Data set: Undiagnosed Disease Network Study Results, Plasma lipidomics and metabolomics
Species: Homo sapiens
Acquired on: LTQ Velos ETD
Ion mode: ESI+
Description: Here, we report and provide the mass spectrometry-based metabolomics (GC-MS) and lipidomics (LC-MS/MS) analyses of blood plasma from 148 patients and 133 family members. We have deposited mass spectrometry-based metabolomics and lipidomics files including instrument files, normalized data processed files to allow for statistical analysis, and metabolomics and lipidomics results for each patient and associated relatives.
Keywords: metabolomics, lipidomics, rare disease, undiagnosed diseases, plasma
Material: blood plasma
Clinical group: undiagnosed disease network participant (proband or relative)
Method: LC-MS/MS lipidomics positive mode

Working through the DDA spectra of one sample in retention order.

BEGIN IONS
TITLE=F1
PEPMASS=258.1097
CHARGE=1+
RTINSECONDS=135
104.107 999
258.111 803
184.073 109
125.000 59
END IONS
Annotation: Ion formula C8H21NO6P+; adduct and structure open. Class: Glycerophospholipids.
Annotated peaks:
  m/z 104.107 C5H14NO+
  m/z 125.000 C2H6O4P+
  m/z 184.073 C5H15NO4P+
  m/z 258.111 C8H21NO6P+ precursor

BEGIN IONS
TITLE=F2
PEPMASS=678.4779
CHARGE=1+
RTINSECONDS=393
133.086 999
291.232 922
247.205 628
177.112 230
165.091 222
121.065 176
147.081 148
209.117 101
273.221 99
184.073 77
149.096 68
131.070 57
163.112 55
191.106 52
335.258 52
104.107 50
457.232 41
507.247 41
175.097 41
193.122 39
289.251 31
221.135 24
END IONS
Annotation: Ion formula C35H68NO11+; adduct and structure open.
Annotated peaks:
  m/z 121.065 C8H9O+
  m/z 131.070 C6H11O3+
  m/z 133.086 C6H13O3+
  m/z 147.081 C10H11O+
  m/z 149.096 C10H13O+
  m/z 163.112 C11H15O+
  m/z 165.091 C10H13O2+
  m/z 177.112 C8H17O4+
  m/z 191.106 C12H15O2+
  m/z 209.117 C12H17O3+
  m/z 247.205 C17H27O+
  m/z 273.221 C19H29O+
  m/z 291.232 C19H31O2+
  m/z 335.258 C21H35O3+

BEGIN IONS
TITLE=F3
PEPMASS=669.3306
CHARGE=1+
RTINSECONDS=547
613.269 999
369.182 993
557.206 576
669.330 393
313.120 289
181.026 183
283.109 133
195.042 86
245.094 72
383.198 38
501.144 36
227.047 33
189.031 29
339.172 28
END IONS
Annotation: Unknown.

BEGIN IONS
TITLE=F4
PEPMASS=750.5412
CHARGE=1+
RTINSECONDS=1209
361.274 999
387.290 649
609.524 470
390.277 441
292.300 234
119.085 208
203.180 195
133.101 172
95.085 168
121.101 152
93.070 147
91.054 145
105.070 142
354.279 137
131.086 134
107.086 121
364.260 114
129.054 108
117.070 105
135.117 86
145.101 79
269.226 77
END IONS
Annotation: Lipid PE O-38:6 (C43H76NO7P, [M+H]+); chains and positions are not fixed.
Annotated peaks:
  m/z 91.054 C7H7+
  m/z 93.070 C7H9+
  m/z 95.085 C7H11+
  m/z 105.070 C8H9+
  m/z 107.086 C8H11+
  m/z 117.070 C9H9+
  m/z 119.085 C9H11+
  m/z 121.101 C9H13+
  m/z 129.054 C6H9O3+
  m/z 131.086 C10H11+
  m/z 133.101 C10H13+
  m/z 135.117 C10H15+
  m/z 145.101 C11H13+
  m/z 203.180 C15H23+
  m/z 269.226 C20H29+
  m/z 292.300 C20H38N+
  m/z 354.279 C24H36NO+
  m/z 361.274 C23H37O3+
  m/z 364.260 C18H39NO4P+
  m/z 387.290 C25H39O3+
  m/z 390.277 C20H41NO4P+
  m/z 609.524 C41H69O3+

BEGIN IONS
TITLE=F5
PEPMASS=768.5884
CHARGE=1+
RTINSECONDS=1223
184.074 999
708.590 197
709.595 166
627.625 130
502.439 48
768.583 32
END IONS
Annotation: ether phosphatidylcholine; PC O-36:4; C44H82NO7P; [M+H]+.
Annotated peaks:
  m/z 184.074 C5H15NO4P+
  m/z 502.439 C29H61NO3P+
  m/z 768.583 C44H83NO7P+ precursor

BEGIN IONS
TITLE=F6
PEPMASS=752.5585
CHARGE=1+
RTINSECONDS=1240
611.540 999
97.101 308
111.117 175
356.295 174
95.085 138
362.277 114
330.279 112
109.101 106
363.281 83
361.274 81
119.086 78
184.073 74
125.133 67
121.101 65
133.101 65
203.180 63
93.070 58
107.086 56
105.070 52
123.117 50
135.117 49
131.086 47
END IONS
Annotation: Ion formula C43H79NO7P+; adduct and structure open. Class: Glycerophospholipids.
Annotated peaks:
  m/z 93.070 C7H9+
  m/z 95.085 C7H11+
  m/z 97.101 C7H13+
  m/z 105.070 C8H9+
  m/z 107.086 C8H11+
  m/z 109.101 C8H13+
  m/z 111.117 C8H15+
  m/z 119.086 C9H11+
  m/z 121.101 C9H13+
  m/z 123.117 C9H15+
  m/z 125.133 C9H17+
  m/z 131.086 C10H11+
  m/z 133.101 C10H13+
  m/z 135.117 C10H15+
  m/z 184.073 C5H15NO4P+
  m/z 203.180 C15H23+
  m/z 330.279 C22H36NO+
  m/z 356.295 C24H38NO+
  m/z 361.274 C23H37O3+
  m/z 611.540 C41H71O3+

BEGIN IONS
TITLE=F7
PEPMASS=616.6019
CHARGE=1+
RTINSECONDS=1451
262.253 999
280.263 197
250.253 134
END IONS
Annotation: Ion formula C41H78NO2+; adduct and structure open.
Annotated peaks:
  m/z 250.253 C17H32N+
  m/z 262.253 C18H32N+
  m/z 280.263 C18H34NO+

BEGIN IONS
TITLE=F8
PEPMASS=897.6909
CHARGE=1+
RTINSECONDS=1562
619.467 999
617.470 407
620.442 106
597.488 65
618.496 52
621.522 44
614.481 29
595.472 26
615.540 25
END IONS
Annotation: Ion formula probably C57H94NaO6+.
Annotated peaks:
  m/z 619.467 C39H64NaO4+

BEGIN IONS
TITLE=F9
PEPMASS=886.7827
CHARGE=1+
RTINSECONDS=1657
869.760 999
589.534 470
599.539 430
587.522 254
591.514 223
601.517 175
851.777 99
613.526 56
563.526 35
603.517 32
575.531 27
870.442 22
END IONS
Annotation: Ion formula probably C56H104NO6+.
Annotated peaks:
  m/z 587.522 C35H71O6+
  m/z 599.539 C40H71O3+
  m/z 601.517 C39H69O4+
  m/z 869.760 C56H101O6+

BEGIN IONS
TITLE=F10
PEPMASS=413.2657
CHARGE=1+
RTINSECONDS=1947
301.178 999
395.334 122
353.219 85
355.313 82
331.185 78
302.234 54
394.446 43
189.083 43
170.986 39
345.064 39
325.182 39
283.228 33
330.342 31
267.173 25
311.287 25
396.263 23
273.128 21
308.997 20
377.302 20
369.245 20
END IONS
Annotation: Ion formula C24H38NaO4+; adduct and structure open. Class: Benzene and substituted derivatives. Another ion of the same compound would help confirm this.
